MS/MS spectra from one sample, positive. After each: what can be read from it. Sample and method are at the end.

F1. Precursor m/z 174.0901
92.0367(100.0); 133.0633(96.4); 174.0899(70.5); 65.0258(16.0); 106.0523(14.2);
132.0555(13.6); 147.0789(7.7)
Unassigned. RT 11.4 min.

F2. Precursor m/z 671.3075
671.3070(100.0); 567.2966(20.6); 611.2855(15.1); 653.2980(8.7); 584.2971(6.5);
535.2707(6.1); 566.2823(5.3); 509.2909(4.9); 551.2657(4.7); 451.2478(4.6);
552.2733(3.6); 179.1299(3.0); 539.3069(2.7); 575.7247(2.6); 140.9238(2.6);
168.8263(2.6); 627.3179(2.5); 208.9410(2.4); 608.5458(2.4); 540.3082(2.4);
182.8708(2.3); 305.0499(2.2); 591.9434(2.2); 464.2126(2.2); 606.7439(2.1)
No annotation. RT 11.5 min.

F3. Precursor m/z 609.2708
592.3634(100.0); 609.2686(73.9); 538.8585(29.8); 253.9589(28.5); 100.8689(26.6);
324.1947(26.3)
Unknown. RT 11.4 min.

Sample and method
Instrument: Orbitrap Fusion Lumos
Preparation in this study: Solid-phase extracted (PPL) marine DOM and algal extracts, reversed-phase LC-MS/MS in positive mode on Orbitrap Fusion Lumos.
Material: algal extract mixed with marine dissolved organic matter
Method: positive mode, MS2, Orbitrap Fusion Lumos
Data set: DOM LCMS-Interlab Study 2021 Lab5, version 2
